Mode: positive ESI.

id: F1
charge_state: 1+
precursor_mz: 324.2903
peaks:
62.061 (100) C2H8NO+
293.212 (40)
83.086 (38) C6H11+
69.070 (32) C5H9+
57.070 (30) C4H9+
95.086 (25) C7H11+
81.070 (25) C6H9+
97.101 (25) C7H13+
71.086 (22) C5H11+
60.045 (20) C2H6NO+
67.055 (17) C5H7+
55.055 (15) C4H7+
109.101 (15) C8H13+
111.117 (14) C8H15+
85.101 (14) C6H13+
324.291 (14) C20H38NO2+ precursor
282.316 (13)
307.264 (13) C20H35O2+ (loss of NH3)
-> Level 3: NAE 18:2 | C20H37NO2 | [M+H]+. RT 5.4 min.

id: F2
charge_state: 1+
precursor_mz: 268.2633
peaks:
69.070 (100) C5H9+
268.264 (94) C17H34NO+ precursor
83.086 (93) C6H11+
95.086 (77) C7H11+
81.070 (67) C6H9+
97.101 (56) C7H13+
109.102 (49) C8H13+
57.070 (40) C4H9+
55.055 (39) C4H7+
226.253 (35) C15H32N+ (loss of C2H2O)
60.045 (30) C2H6NO+
111.117 (28) C8H15+
67.055 (26) C5H7+
71.086 (23) C5H11+
121.102 (21) C9H13+
135.117 (21) C10H15+
93.070 (20) C7H9+
107.086 (20) C8H11+
-> The ion is C17H34NO+. (p = 0.98). RT 5.4 min.

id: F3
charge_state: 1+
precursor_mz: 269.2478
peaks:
269.248 (100) C17H33O2+ precursor
95.086 (37) C7H11+
81.070 (28) C6H9+
109.101 (24) C8H13+
69.070 (23) C5H9+
83.086 (18) C6H11+
97.101 (13) C7H13+
57.070 (12) C4H9+
55.055 (10) C4H7+
135.117 (10) C10H15+
67.055 (10) C5H7+
71.086 (10) C5H11+
93.070 (9) C7H9+
107.086 (9) C8H11+
123.117 (8) C9H15+
93.037 (8)
71.050 (7) C4H7O+
149.133 (7)
-> The ion is C17H33O2+. (p = 1.00). RT 5.4 min.

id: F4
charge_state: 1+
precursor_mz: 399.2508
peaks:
199.074 (100) C6H16O5P+
57.070 (70) C4H9+
101.096 (43) C6H13O+
83.086 (42) C6H11+
299.162 (38) C12H28O6P+
55.055 (29) C4H7+
143.011 (18) C2H8O5P+
81.070 (16) C6H9+
95.086 (16) C7H11+
283.264 (15)
98.984 (13) H4O4P+
85.029 (10) C4H5O2+
125.000 (10) C2H6O4P+
109.102 (10) C8H13+
123.117 (8) C9H15+
135.117 (8) C10H15+
97.101 (8) C7H13+
121.101 (5) C9H13+
-> C18H39O7P, seen as [M+H]+; assigned to Tri(butoxyethyl)phosphate, CCCCOCCOP(=O)(OCCOCCCC)OCCOCCCC. (p = 0.93). RT 5.5 min.
Possible structures for C18H39O7P [M+H]+ (probability): 93% Tri(butoxyethyl)phosphate, CCCCOCCOP(=O)(OCCOCCCC)OCCOCCCC; 7% none of these

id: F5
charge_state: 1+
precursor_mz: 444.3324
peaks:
299.258 (100) C18H35O3+
95.086 (63) C7H11+
69.034 (62) C4H5O+
97.101 (61) C7H13+
81.070 (56) C6H9+
83.086 (49) C6H11+
71.086 (47) C5H11+
57.070 (44) C4H9+
129.055 (44) C6H9O3+
69.070 (42) C5H9+
263.237 (42) C18H31O+
109.102 (38) C8H13+
245.227 (37)
111.117 (35) C8H15+
155.143 (31) C10H19O+
141.128 (29) C9H17O+
281.248 (28) C18H33O2+
67.055 (28) C5H7+
-> Ion C24H46NO6+, likely [M+NH4]+ of C24H42O6; structure open. (p = 0.99). RT 5.5 min.
Possible structures for C24H42O6 [M+NH4]+ (probability): 11% CCCCCCCCC1OC1CCCCCCCC(=O)OC1COC2C(O)COC12 (in silico); 7% CCCCCCC(O)CC=CCCCCCCCC(=O)OC1COC2C(O)COC12; 82% none of these

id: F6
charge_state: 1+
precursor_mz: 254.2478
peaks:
254.248 (100) C16H32NO+ precursor
69.070 (49) C5H9+
212.238 (37) C14H30N+ (loss of C2H2O)
83.086 (33) C6H11+
97.101 (29) C7H13+
60.045 (25) C2H6NO+
57.070 (25) C4H9+
81.070 (24) C6H9+
95.086 (19) C7H11+
111.117 (18) C8H15+
135.117 (17) C10H15+
55.055 (16) C4H7+
71.086 (13) C5H11+
121.102 (12) C9H13+
123.117 (11) C9H15+
109.101 (11) C8H13+
219.211 (10) C16H27+ (loss of H2O + NH3)
237.221 (9) C16H29O+ (loss of NH3)
-> The ion is C16H32NO+. (p = 1.00). RT 5.5 min.

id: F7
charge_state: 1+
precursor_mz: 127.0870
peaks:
127.087 (100) C6H11N2O+ precursor
59.061 (59) C2H7N2+ (loss of C4H4O)
85.040 (32) C3H5N2O+ (loss of C3H6)
85.076 (28) C4H9N2+ (loss of C2H2O)
69.034 (27) C4H5O+ (loss of C2H6N2)
86.060 (25) C4H8NO+ (loss of C2H3N)
82.065 (20) C5H8N+ (loss of CH3NO)
58.066 (14) C3H8N+ (loss of C3H3NO)
109.076 (9) C6H9N2+ (loss of H2O)
60.045 (8) C2H6NO+ (loss of C4H5N)
110.060 (8) C6H8NO+ (loss of NH3)
99.092 (8) C5H11N2+ (loss of CO)
100.076 (8) C5H10NO+ (loss of HCN)
86.097 (4)
55.055 (3) C4H7+ (loss of C2H4N2O)
68.050 (3) C4H6N+ (loss of C2H5NO)
69.070 (3) C5H9+ (loss of CH2N2O)
109.102 (3)
-> The ion is C6H11N2O+. (p = 1.00). RT 5.5 min.

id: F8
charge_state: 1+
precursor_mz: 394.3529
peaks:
89.060 (100)
71.086 (74) C5H11+
195.123 (70) C8H19O5+
57.070 (70) C4H9+
85.065 (58) C5H9O+
133.086 (58)
85.101 (50) C6H13+
377.326 (41) C21H45O5+ (loss of NH3)
151.112 (29) C10H15O+
113.096 (28) C7H13O+
109.065 (17) C7H9O+
177.112 (16)
378.330 (12)
81.070 (11) C6H9+
69.070 (10) C5H9+
107.071 (9) C4H11O3+
97.101 (7) C7H13+
149.023 (4)
-> Ion C21H48NO5+, likely [M+NH4]+ of C21H44O5; structure open. Class: Organooxygen compounds. (p = 0.95). RT 5.5 min.
Possible structures for C21H44O5 [M+NH4]+ (probability): 30% 2-[2-[2-(2-tridecoxyethoxy)ethoxy]ethoxy]ethanol, CCCCCCCCCCCCCOCCOCCOCCOCCO; 5% 2-[2-[2-[2-(11-methyldodecoxy)ethoxy]ethoxy]ethoxy]ethanol, CC(C)CCCCCCCCCCOCCOCCOCCOCCO; 65% none of these

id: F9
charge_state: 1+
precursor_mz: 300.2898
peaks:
62.061 (100) C2H8NO+
300.290 (13) C18H38NO2+ precursor
283.263 (11) C18H35O2+ (loss of NH3)
57.070 (7) C4H9+
71.086 (7) C5H11+
95.086 (5) C7H11+
85.101 (4) C6H13+
81.070 (4) C6H9+
83.086 (3) C6H11+
282.279 (3) C18H36NO+ (loss of H2O)
284.267 (2)
109.101 (2) C8H13+
63.064 (2)
69.070 (2) C5H9+
-> Level 2: Palmitoylethanolamide | C18H37NO2 | [M+H]+ | CCCCCCCCCCCCCCCC(=O)NCCO Chain, branch and double-bond positions are not determined. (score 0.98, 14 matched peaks). RT 5.5 min.

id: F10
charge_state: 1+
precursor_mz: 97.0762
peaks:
97.076 (100) C5H9N2+ precursor
56.050 (26) C3H6N+ (loss of C2H3N)
70.066 (3) C4H8N+ (loss of HCN)
80.013 (3)
57.045 (3) C2H5N2+ (loss of C3H4)
55.055 (3) C4H7+ (loss of CH2N2)
69.045 (2) C3H5N2+ (loss of C2H4)
81.045 (1)
57.053 (1)
-> The ion is C5H9N2+. Class: Azoles. (p = 1.00). RT 5.5 min.

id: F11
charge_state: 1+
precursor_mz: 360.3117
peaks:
69.070 (100) C5H9+
279.232 (75) C18H31O2+ (loss of C2H11NO2)
95.086 (74) C7H11+
111.117 (54) C8H15+
311.259 (51) C19H35O3+ (loss of CH7NO)
187.134 (48) C10H19O3+
81.070 (42) C6H9+
57.070 (41) C4H9+
123.081 (41) C8H11O+
97.101 (37) C7H13+
137.097 (36) C9H13O+
109.101 (35) C8H13+
201.150 (32) C11H21O3+
127.112 (27) C8H15O+
125.096 (25) C8H13O+
203.129 (25) C10H19O4+
155.107 (24) C9H15O2+
143.143 (23) C9H19O+
-> Ion C20H42NO4+, likely [M+NH4]+ of C20H38O4; structure open. (p = 0.94). RT 5.6 min.

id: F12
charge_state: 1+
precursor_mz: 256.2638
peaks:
256.264 (100) C16H34NO+ precursor
88.076 (11) C4H10NO+
57.070 (6) C4H9+
102.091 (5) C5H12NO+
71.086 (3) C5H11+
116.107 (2) C6H14NO+
74.060 (2) C3H8NO+
69.070 (1) C5H9+
95.086 (1) C7H11+
55.055 (1) C4H7+
67.055 (1) C5H7+
84.868 (1)
81.070 (1) C6H9+
85.101 (1) C6H13+
107.086 (1)
93.070 (1)
89.060 (1)
85.032 (1)
-> Neutral formula C16H33NO ([M+H]+); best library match Palmitamide, SMILES CCCCCCCCCCCCCCCC(N)=O. Chain isomers are possible. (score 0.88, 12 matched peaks). RT 5.6 min.

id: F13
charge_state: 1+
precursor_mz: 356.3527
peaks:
338.342 (100) C22H44NO+ (loss of H2O)
95.086 (69) C7H11+
97.101 (62) C7H13+
83.086 (58) C6H11+
69.070 (58) C5H9+
81.070 (50) C6H9+
57.070 (44) C4H9+
321.316 (42) C22H41O+ (loss of H2O + NH3)
135.117 (35) C10H15+
111.117 (33) C8H15+
71.086 (29) C5H11+
109.102 (29) C8H13+
339.346 (29)
121.102 (29) C9H13+
149.133 (28) C11H17+
114.092 (27) C6H12NO+
303.305 (26) C22H39+ (loss of 2 H2O + NH3)
55.055 (24) C4H7+
-> Ion C22H46NO2+, likely [M+H]+ of C22H45NO2; structure open. Class: Fatty Acyls. (p = 0.87). RT 5.6 min.

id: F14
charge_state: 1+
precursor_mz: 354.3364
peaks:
97.101 (100) C7H13+
83.086 (93) C6H11+
69.070 (85) C5H9+
95.086 (81) C7H11+
103.076 (70)
81.070 (70) C6H9+
57.070 (59) C4H9+
111.117 (53) C8H15+
71.086 (52) C5H11+
109.101 (50) C8H13+
55.055 (32) C4H7+
67.055 (31) C5H7+
123.117 (28) C9H15+
121.102 (25) C9H13+
319.300 (25) C22H39O+ (loss of H2O + NH3)
85.101 (25) C6H13+
354.337 (22) C22H44NO2+ precursor
135.117 (21) C10H15+
-> Level 3: related to FA 22:1 amide, with +O (+15.9949 Da). Ion C22H44NO2+, neutral C22H43NO2. The link is tentative. RT 5.7 min.

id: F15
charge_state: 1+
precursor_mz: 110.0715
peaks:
110.072 (100) C5H8N3+ precursor
69.045 (8) C3H5N2+ (loss of C2H3N)
70.065 (7) C4H8N+ (loss of CN2)
70.029 (7)
87.004 (6)
83.061 (5) C4H7N2+ (loss of HCN)
93.045 (3) C5H5N2+ (loss of NH3)
96.009 (1)
67.055 (1)
82.065 (1)
69.070 (1)
-> The ion is C5H8N3+. (p = 1.00). RT 5.7 min.

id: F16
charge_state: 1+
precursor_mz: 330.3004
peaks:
299.258 (100) C18H35O3+ (loss of CH5N)
95.086 (93) C7H11+
81.070 (73) C6H9+
97.101 (66) C7H13+
71.086 (52) C5H11+
83.086 (45) C6H11+
57.070 (41) C4H9+
155.143 (40) C10H19O+
263.237 (39) C18H31O+ (loss of CH9NO2)
69.070 (35) C5H9+
109.102 (34) C8H13+
281.248 (32) C18H33O2+ (loss of CH7NO)
245.227 (30) C18H29+ (loss of CH11NO3)
55.055 (28) C4H7+
111.117 (28) C8H15+
141.128 (17) C9H17O+
123.117 (16) C9H15+
67.055 (15) C5H7+
-> The ion is C19H40NO3+. (p = 1.00). RT 5.7 min.

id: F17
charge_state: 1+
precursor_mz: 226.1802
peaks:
81.070 (100) C6H9+
173.133 (99) C13H17+ (loss of 2 H2O + NH3)
95.086 (84) C7H11+
107.086 (58) C8H11+
131.086 (44) C10H11+ (loss of C3H13NO2)
93.070 (42) C7H9+
67.055 (37)
226.180 (37) C13H24NO2+ precursor
163.148 (36) C12H19+ (loss of CH5NO2)
121.101 (29) C9H13+
83.086 (28) C6H11+
191.144 (27) C13H19O+ (loss of H2O + NH3)
149.133 (26) C11H17+ (loss of C2H7NO2)
209.154 (25) C13H21O2+ (loss of NH3)
109.101 (19) C8H13+
147.117 (19) C11H15+ (loss of C2H9NO2)
79.054 (19) C6H7+
174.136 (17)
-> Level 3: related to the [M+H-H2O]+ ion of Brassylic acid, O=C(O)CCCCCCCCCCCC(=O)O, with +HN -O (-0.9840 Da). Ion formula C13H24NO2+. Likely change: O replaced by NH (such as acid to amide). The formula is firmer than the structure. RT 5.7 min.

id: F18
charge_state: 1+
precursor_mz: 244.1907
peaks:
163.148 (100) C12H19+ (loss of CH7NO3)
81.070 (85) C6H9+
83.086 (79) C6H11+
181.159 (78) C12H21O+ (loss of CH5NO2)
97.101 (71) C7H13+
121.101 (50) C9H13+
95.086 (45) C7H11+
69.070 (40) C5H9+
107.086 (37) C8H11+
55.055 (32) C4H7+
226.180 (29) C13H24NO2+ (loss of H2O)
67.055 (27) C5H7+
111.081 (24) C7H11O+
93.070 (21) C7H9+
97.065 (18) C6H9O+
209.154 (15) C13H21O2+ (loss of H2O + NH3)
164.152 (14)
57.070 (14) C4H9+
-> Ion C13H26NO3+, likely [M+H]+ of C13H25NO3; structure open. (p = 0.93). RT 5.8 min.
Possible structures for C13H25NO3 [M+H]+ (probability): 13% 13-amino-13-oxotridecanoic acid, NC(=O)CCCCCCCCCCCC(=O)O (in silico); 87% none of these

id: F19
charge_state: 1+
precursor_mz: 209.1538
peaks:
95.086 (100) C7H11+
81.070 (96) C6H9+
209.154 (57) C13H21O2+ precursor
173.133 (44) C13H17+ (loss of 2 H2O)
67.055 (38) C5H7+
107.086 (34) C8H11+
93.070 (32) C7H9+
191.144 (25) C13H19O+ (loss of H2O)
167.093 (20)
131.086 (20) C10H11+ (loss of C3H10O2)
174.136 (19)
121.101 (19) C9H13+ (loss of C4H8O2)
83.086 (19) C6H11+
59.037 (17)
109.101 (16) C8H13+
149.133 (16) C11H17+ (loss of C2H4O2)
147.117 (14) C11H15+ (loss of C2H6O2)
79.054 (14) C6H7+
-> The ion is C13H21O2+. (p = 1.00). RT 5.8 min.

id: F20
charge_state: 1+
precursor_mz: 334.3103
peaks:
95.086 (100) C7H11+
81.070 (90) C6H9+
109.101 (75) C8H13+
317.284 (70) C22H37O+ (loss of NH3)
67.055 (53) C5H7+
334.310 (34) C22H40NO+ precursor
135.117 (32) C10H15+
121.101 (31) C9H13+
107.086 (28) C8H11+
123.117 (28) C9H15+
149.133 (19) C11H17+
83.086 (18) C6H11+
69.070 (18) C5H9+
97.101 (17) C7H13+
93.070 (16) C7H9+
133.101 (15) C10H13+
318.286 (9)
159.117 (9) C12H15+
-> The ion is C22H40NO+. (p = 1.00). RT 5.8 min.

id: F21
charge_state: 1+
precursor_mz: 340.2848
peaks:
168.175 (100) C11H22N+
198.150 (93) C11H20NO2+
340.285 (45) C20H38NO3+ precursor
70.065 (37) C4H8N+
95.086 (23) C7H11+
180.139 (18) C11H18NO+
84.045 (17) C4H6NO+
81.070 (16) C6H9+
58.029 (12) C2H4NO+
199.153 (11)
169.178 (11)
109.101 (10) C8H13+
67.055 (10) C5H7+
69.070 (9) C5H9+
140.144 (6) C9H18N+
322.274 (6) C20H36NO2+ (loss of H2O)
226.180 (6) C13H24NO2+
162.128 (6) C11H16N+
-> The ion is C20H38NO3+. (p = 0.99). RT 5.8 min.

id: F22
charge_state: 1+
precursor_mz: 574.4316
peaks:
111.044 (100) C6H7O2+
109.101 (78) C8H13+
129.055 (43) C6H9O3+
67.055 (36) C5H7+
173.118 (34) C9H17O3+
81.034 (31) C5H5O+
69.034 (28) C4H5O+
83.049 (27) C5H7O+
95.086 (22) C7H11+
385.295 (20) C22H41O5+
301.165 (19) C15H25O6+
57.070 (19) C4H9+
539.397 (15) C31H55O7+ (loss of H2O + NH3)
81.070 (14) C6H9+
155.107 (13) C9H15O2+
71.086 (13) C5H11+
83.086 (12) C6H11+
239.237 (9) C16H31O+
-> Ion C31H60NO8+, likely [M+NH4]+ of C31H56O8; structure open. (p = 0.99). RT 5.8 min.

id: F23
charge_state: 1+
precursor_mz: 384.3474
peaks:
338.342 (100) C22H44NO+ (loss of CH2O2)
97.101 (38) C7H13+
69.070 (36) C5H9+
83.086 (35) C6H11+
321.315 (34) C22H41O+ (loss of CH5NO2)
339.346 (31)
111.117 (28) C8H15+
57.070 (27) C4H9+
95.086 (27) C7H11+
81.070 (24) C6H9+
303.305 (22) C22H39+ (loss of CH7NO3)
109.101 (18) C8H13+
71.086 (17) C5H11+
121.101 (16) C9H13+
85.101 (16) C6H13+
135.117 (15) C10H15+
114.092 (14) C6H12NO+
100.076 (13) C5H10NO+
-> Ion C23H46NO3+, likely [M+H]+ of C23H45NO3; structure open. (p = 0.98). RT 5.8 min.

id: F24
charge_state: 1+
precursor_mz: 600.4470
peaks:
111.044 (100) C6H7O2+
109.101 (66) C8H13+
129.055 (49) C6H9O3+
173.118 (41) C9H17O3+
69.034 (40) C4H5O+
67.055 (36) C5H7+
81.034 (35) C5H5O+
301.164 (33) C15H25O6+
83.049 (27) C5H7O+
95.086 (25) C7H11+
81.070 (20) C6H9+
69.070 (19) C5H9+
83.086 (18) C6H11+
135.117 (17) C10H15+
121.102 (16) C9H13+
411.312 (16) C24H43O5+
265.252 (15) C18H33O+
85.029 (14) C4H5O2+
-> Ion C33H62NO8+, likely [M+NH4]+ of C33H58O8; structure open. (p = 0.99). RT 5.8 min.

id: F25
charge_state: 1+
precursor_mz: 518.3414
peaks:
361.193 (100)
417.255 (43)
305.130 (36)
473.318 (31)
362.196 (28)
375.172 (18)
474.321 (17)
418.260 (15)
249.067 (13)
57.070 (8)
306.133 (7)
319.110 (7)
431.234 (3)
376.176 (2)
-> Unknown. RT 5.9 min.

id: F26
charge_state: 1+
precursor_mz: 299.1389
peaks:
299.139 (100) C17H19N2O3+ precursor
271.144 (14) C16H19N2O2+ (loss of CO)
255.113 (9) C15H15N2O2+ (loss of C2H4O)
240.126 (5) C15H16N2O+•
239.118 (5) C15H15N2O+ (loss of C2H4O2)
225.102 (4) C14H13N2O+ (loss of C3H6O2)
212.131 (4) C14H16N2+•
257.128 (3) C15H17N2O2+ (loss of C2H2O)
272.148 (3)
284.116 (3) C16H16N2O3+•
254.118 (2) C16H16NO2+ (loss of CH3NO)
227.118 (2) C14H15N2O+ (loss of C3H4O2)
211.124 (2) C14H15N2+ (loss of C3H4O3)
226.110 (2) C14H14N2O+•
198.116 (2) C13H14N2+•
283.108 (2) C16H15N2O3+ (loss of CH4)
211.087 (1) C13H11N2O+ (loss of C4H8O2)
255.149 (1) C16H19N2O+ (loss of CO2)
-> Ion formula probably C17H19N2O3+. (p = 0.52). RT 6.0 min.

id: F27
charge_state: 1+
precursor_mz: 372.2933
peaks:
372.293 (100) C21H42NO2S+ precursor
268.300 (33) C18H38N+
83.086 (20) C6H11+
95.086 (17) C7H11+
326.288 (16) C20H40NS+ (loss of CH2O2)
87.026 (16) C4H7S+
97.101 (15) C7H13+
109.102 (15) C8H13+
81.070 (14) C6H9+
69.070 (13) C5H9+
76.022 (13) C2H6NS+
101.042 (9) C5H9S+
55.055 (9) C4H7+
57.070 (8) C4H9+
355.267 (8) C21H39O2S+ (loss of NH3)
123.117 (7) C9H15+
67.055 (7) C5H7+
269.304 (3)
-> The ion is C21H42NO2S+. Class: Carboxylic acids and derivatives. (p = 0.92). RT 6.0 min.

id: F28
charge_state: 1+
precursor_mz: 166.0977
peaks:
124.087 (100) C6H10N3+ (loss of C2H2O)
166.098 (66) C8H12N3O+ precursor
125.083 (65)
149.071 (25) C8H9N2O+ (loss of NH3)
125.071 (20) C6H9N2O+ (loss of C2H3N)
126.067 (15) C5H8N3O+ (loss of C3H4)
150.066 (11) C7H8N3O+ (loss of CH4)
148.087 (7) C8H10N3+ (loss of H2O)
84.045 (6) C4H6NO+ (loss of C4H6N2)
121.076 (5) C7H9N2+ (loss of CH3NO)
126.055 (3)
83.060 (2)
-> The ion is C8H12N3O+. (p = 0.96). RT 6.1 min.

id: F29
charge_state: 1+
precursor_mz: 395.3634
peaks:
395.363 (100) C24H47N2O2+ precursor
377.353 (57) C24H45N2O+ (loss of H2O)
236.201 (21) C15H26NO+
95.086 (18) C7H11+
361.310 (17)
168.175 (16) C11H22N+
378.356 (16)
81.070 (16) C6H9+
360.327 (15) C24H42NO+ (loss of H2O + NH3)
121.102 (12) C9H13+
253.227 (11)
70.065 (11) C4H8N+
93.070 (10) C7H9+
67.055 (10) C5H7+
107.086 (10) C8H11+
109.101 (10) C8H13+
83.086 (9) C6H11+
343.299 (8)
-> Ion formula probably C24H47N2O2+. (p = 0.78). RT 6.2 min.

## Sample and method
Species: Mus musculus
Mass spectrometer: Q Exactive
Time: 10 weeks
Material: blood plasma
Project: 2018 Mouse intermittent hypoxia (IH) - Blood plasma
Keywords: intermittent hypoxia, Blood plasma
